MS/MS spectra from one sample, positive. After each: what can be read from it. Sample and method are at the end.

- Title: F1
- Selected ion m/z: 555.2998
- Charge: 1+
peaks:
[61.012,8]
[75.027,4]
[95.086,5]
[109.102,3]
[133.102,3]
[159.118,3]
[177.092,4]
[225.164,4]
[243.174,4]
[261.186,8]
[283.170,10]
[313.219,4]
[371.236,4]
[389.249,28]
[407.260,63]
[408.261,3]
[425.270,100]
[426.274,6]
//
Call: Unknown. It comes off at 997 s.

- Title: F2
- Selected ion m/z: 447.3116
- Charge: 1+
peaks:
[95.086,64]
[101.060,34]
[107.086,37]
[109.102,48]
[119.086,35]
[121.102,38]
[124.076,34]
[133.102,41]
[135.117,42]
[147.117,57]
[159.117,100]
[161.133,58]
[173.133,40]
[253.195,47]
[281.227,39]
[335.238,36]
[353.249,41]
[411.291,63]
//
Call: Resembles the [M+H-H2O]+ spectrum of cholic acid (CC(CCC(=O)O)C1CCC2C3C(O)CC4CC(O)CCC4(C)C3CC(O)C12C, m/z 391.2843); the precursor differs by +C3H4O. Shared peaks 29, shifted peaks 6. That gives C27H43O5+. The scaffold is a hypothesis. It comes off at 999 s.
Fragment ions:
95.086: C7H11+
101.060: C5H9O2+
107.086: C8H11+
109.102: C8H13+
119.086: C9H11+
121.102: C9H13+
133.102: C10H13+
135.117: C10H15+
147.117: C11H15+
159.117: C12H15+
161.133: C12H17+
173.133: C13H17+
411.291: C27H39O3+

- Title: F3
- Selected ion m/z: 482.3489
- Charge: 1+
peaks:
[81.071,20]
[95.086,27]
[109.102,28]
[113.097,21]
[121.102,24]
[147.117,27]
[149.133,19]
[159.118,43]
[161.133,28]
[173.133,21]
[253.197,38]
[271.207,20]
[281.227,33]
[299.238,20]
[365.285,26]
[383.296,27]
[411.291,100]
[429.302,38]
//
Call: Ion C27H48NO6+, likely [M+NH4]+ of C27H44O6; structure open. Estimated probability 0.95. It comes off at 1001 s.
Fragment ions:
81.071: C6H9+
95.086: C7H11+
109.102: C8H13+
113.097: C7H13O+
121.102: C9H13+
147.117: C11H15+
149.133: C11H17+
159.118: C12H15+
161.133: C12H17+
173.133: C13H17+
253.197: C19H25+
365.285: C26H37O+
383.296: C26H39O2+
411.291: C27H39O3+
429.302: C27H41O4+

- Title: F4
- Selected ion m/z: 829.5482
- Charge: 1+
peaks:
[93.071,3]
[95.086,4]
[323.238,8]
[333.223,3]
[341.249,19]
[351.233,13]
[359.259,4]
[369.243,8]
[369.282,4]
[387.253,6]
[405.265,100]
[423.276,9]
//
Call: Not annotated. It comes off at 1002 s.

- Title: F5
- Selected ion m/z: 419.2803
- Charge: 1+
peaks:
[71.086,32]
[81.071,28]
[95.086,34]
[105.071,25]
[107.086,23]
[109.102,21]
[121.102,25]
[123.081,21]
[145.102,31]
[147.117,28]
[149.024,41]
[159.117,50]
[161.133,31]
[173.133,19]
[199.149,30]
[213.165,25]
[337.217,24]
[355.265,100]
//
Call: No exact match. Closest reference: Muricholic acid, CC(CCC(=O)O)C1CCC2C3C(O)C(O)C4CC(O)CCC4(C)C3CCC12C ([M+H-2H2O]+ 373.2737), shifted by +46.0055 (+CH2O2). (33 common, 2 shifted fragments) That gives C25H39O5+. The formula is firmer than the structure. It comes off at 1002 s.
Fragment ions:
81.071: C6H9+
95.086: C7H11+
105.071: C8H9+
107.086: C8H11+
109.102: C8H13+
121.102: C9H13+
123.081: C8H11O+
145.102: C11H13+
147.117: C11H15+
159.117: C12H15+
161.133: C12H17+
173.133: C13H17+
199.149: C15H19+
213.165: C16H21+
355.265: C24H35O2+

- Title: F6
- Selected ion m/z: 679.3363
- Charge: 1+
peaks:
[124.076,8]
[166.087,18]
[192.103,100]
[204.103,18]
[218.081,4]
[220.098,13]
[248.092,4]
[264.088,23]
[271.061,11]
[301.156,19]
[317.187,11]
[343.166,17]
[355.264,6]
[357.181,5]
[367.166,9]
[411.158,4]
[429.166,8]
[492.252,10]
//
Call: Unassigned. It comes off at 1006 s.

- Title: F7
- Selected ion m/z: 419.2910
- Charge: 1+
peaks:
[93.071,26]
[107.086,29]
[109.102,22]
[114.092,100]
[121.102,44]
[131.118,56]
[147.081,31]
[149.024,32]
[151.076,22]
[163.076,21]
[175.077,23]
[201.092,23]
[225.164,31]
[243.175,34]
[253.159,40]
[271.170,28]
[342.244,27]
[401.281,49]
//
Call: The ion is C24H39N2O4+. Estimated probability 0.93. It comes off at 1012 s.
Fragment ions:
93.071: C7H9+
107.086: C8H11+
109.102: C8H13+
114.092: C6H12NO+
121.102: C9H13+
131.118: C6H15N2O+
147.081: C10H11O+
149.024: C8H5O3+
151.076: C9H11O2+
163.076: C10H11O2+
175.077: C11H11O2+
201.092: C13H13O2+
225.164: C17H21+
243.175: C17H23O+
271.170: C18H23O2+
342.244: C22H32NO2+
401.281: C24H37N2O3+

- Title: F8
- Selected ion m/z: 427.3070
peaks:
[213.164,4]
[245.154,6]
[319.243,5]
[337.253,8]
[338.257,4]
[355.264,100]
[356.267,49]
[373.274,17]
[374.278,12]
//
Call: No confident match or formula. It comes off at 1013 s.

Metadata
Organism: Mus musculus
Acquired on: Q-Exactive
Preparation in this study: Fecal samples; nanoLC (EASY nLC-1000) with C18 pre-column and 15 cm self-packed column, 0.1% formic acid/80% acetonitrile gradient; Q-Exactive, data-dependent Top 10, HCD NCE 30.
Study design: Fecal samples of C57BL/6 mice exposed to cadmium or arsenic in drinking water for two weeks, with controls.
Strain: C57BL/6
Material: feces
Method: nanoLC Q-Exactive positive DDA
Medium: drinking water
Time: 2 weeks exposure
Data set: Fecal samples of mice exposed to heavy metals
